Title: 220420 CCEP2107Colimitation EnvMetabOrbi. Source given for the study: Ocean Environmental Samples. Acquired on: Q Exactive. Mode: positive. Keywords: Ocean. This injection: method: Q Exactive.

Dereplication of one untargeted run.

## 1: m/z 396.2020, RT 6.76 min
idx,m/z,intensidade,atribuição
1,255.1380,0.27,C17H19O2+
2,273.1486,0.24,C17H21O3+
3,283.1329,0.31,C18H19O3+
4,301.1438,0.48,C18H21O4+ (C2H9NO3 lost)
5,315.1591,0.44,C19H23O4+ (CH7NO3 lost)
6,319.1542,0.33,C18H23O5+ (C2H7NO2 lost)
7,329.1385,0.35,C19H21O5+ (CH9NO2 lost)
8,333.1697,0.44,C19H25O5+ (CH5NO2 lost)
9,343.1541,0.42,C20H23O5+ (2 H2O + NH3 lost)
10,347.1494,0.39,C19H23O6+ (CH7NO lost)
11,361.1267,0.26,
12,361.1648,1.00,C20H25O6+ (H2O + NH3 lost)
13,379.1371,0.30,
14,379.1754,0.82,C20H27O7+ (NH3 lost)
Identity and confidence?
C20H30NO7+; most likely C20H26O7 as [M+NH4]+. No structure assigned. (p = 0.99)

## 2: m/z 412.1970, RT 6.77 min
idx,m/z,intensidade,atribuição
1,257.1174,0.34,
2,271.1330,0.42,C17H19O3+
3,285.1124,0.34,C17H17O4+
4,299.1281,0.42,C18H19O4+
5,317.1386,0.71,C18H21O5+ (C2H9NO3 lost)
6,331.1542,0.46,C19H23O5+ (CH7NO3 lost)
7,335.1492,0.35,C18H23O6+ (C2H7NO2 lost)
8,345.1333,0.60,C19H21O6+ (CH9NO2 lost)
9,349.1648,0.51,C19H25O6+ (CH5NO2 lost)
10,359.1487,0.43,C20H23O6+ (2 H2O + NH3 lost)
11,363.1441,0.78,C19H23O7+ (CH7NO lost)
12,377.1594,1.00,C20H25O7+ (H2O + NH3 lost)
13,377.1980,0.34,
14,395.1700,0.76,C20H27O8+ (NH3 lost)
Best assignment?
C20H30NO8+; most likely C20H26O8 as [M+NH4]+. No structure assigned. (p = 0.99)

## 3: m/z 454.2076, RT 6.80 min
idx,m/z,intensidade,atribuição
1,299.1279,0.44,
2,313.1438,0.44,C19H21O4+
3,327.1227,0.37,C19H19O5+
4,341.1388,0.51,C20H21O5+
5,359.1494,0.67,C20H23O6+ (C2H9NO3 lost)
6,373.1653,0.38,C21H25O6+ (CH7NO3 lost)
7,377.1600,0.42,C20H25O7+ (C2H7NO2 lost)
8,387.1439,0.61,C21H23O7+ (CH9NO2 lost)
9,391.1757,0.49,C21H27O7+ (CH5NO2 lost)
10,401.1970,0.44,
11,405.1542,0.77,C21H25O8+ (CH7NO lost)
12,419.1700,1.00,C22H27O8+ (H2O + NH3 lost)
13,419.2111,0.41,
14,437.1795,0.72,
What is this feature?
C22H32NO9+; most likely C22H28O9 as [M+NH4]+. No structure assigned. (p = 0.98)

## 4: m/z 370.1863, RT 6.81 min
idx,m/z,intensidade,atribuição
1,139.0755,0.86,C8H11O2+
2,157.0863,1.00,C8H13O3+
3,215.1071,0.31,
4,257.1174,0.28,C16H17O3+
5,275.1279,0.53,C16H19O4+ (C2H9NO3 lost)
6,289.1436,0.31,C17H21O4+ (CH7NO3 lost)
7,293.1385,0.41,C16H21O5+ (C2H7NO2 lost)
8,303.1228,0.41,C17H19O5+ (CH9NO2 lost)
9,307.1541,0.49,C17H23O5+ (CH5NO2 lost)
10,317.1382,0.29,C18H21O5+ (2 H2O + NH3 lost)
11,321.1334,0.59,C17H21O6+ (CH7NO lost)
12,335.1489,0.80,C18H23O6+ (H2O + NH3 lost)
13,335.1859,0.39,
14,353.1595,0.74,C18H25O7+ (NH3 lost)
What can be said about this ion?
C18H28NO7+; most likely C18H24O7 as [M+NH4]+. No structure assigned. (p = 0.99)

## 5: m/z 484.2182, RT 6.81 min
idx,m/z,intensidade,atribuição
1,100.1122,0.62,
2,114.0916,0.45,
3,210.1494,1.00,C12H20NO2+
4,311.1278,0.47,
5,329.1383,0.43,
6,357.1331,0.46,C20H21O6+
7,371.1490,0.57,C21H23O6+
8,375.1440,0.39,C20H23O7+
9,389.1603,0.70,C21H25O7+ (C2H9NO3 lost)
10,403.1764,0.45,C22H27O7+ (CH7NO3 lost)
11,417.1513,0.64,
12,431.1599,0.40,
13,435.1667,0.73,C22H27O9+ (CH7NO lost)
14,449.1780,0.92,
What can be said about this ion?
Composition C23H34NO10+; not identified further. (p = 0.99)

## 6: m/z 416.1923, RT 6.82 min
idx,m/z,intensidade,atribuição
1,93.0700,0.60,C7H9+
2,125.0962,0.66,C8H13O+
3,143.0259,0.70,
4,200.1284,0.58,C10H18NO3+
5,261.1125,0.61,
6,289.1071,0.67,C16H17O5+
7,303.1227,0.49,C17H19O5+
8,307.1176,0.60,C16H19O6+
9,321.1333,0.85,C17H21O6+ (C2H9NO3 lost)
10,339.1438,0.53,C17H23O7+ (C2H7NO2 lost)
11,349.1279,0.77,C18H21O7+ (CH9NO2 lost)
12,353.1599,0.46,C18H25O7+ (CH5NO2 lost)
13,367.1386,1.00,C18H23O8+ (CH7NO lost)
14,381.1539,0.70,C19H25O8+ (H2O + NH3 lost)
What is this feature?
Composition C19H30NO9+; not identified further. (p = 1.00)

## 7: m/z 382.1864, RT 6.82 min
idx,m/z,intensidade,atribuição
1,241.1227,0.34,C16H17O2+
2,259.1331,0.37,C16H19O3+
3,287.1280,0.52,C17H19O4+ (C2H9NO3 lost)
4,301.1438,0.45,C18H21O4+ (CH7NO3 lost)
5,301.1800,0.35,
6,305.1386,0.40,C17H21O5+ (C2H7NO2 lost)
7,315.1227,0.40,C18H19O5+ (CH9NO2 lost)
8,319.1542,0.58,C18H23O5+ (CH5NO2 lost)
9,329.1752,0.44,
10,333.1336,0.56,C18H21O6+ (CH7NO lost)
11,347.1487,0.94,C19H23O6+ (H2O + NH3 lost)
12,347.1859,0.65,
13,365.1596,1.00,C19H25O7+ (NH3 lost)
14,365.1972,0.48,
Identity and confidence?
Composition C19H28NO7+; not identified further. (p = 0.99)

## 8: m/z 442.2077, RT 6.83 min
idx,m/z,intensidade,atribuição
1,117.0912,1.00,C6H13O2+
2,175.1331,0.41,C9H19O3+
3,233.1748,0.12,C12H25O4+
4,287.1285,0.12,
5,315.1234,0.12,C18H19O5+
6,329.1390,0.13,C19H21O5+
7,333.1341,0.13,C18H21O6+
8,347.1497,0.19,C19H23O6+ (C2H9NO3 lost)
9,365.1606,0.11,C19H25O7+ (C2H7NO2 lost)
10,375.1447,0.18,C20H23O7+ (CH9NO2 lost)
11,393.1555,0.19,C20H25O8+ (CH7NO lost)
12,407.1707,0.22,C21H27O8+ (H2O + NH3 lost)
13,425.1818,0.11,C21H29O9+ (NH3 lost)
14,425.3098,0.13,
Best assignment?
C21H32NO9+; most likely C21H28O9 as [M+NH4]+. No structure assigned. (p = 0.91)
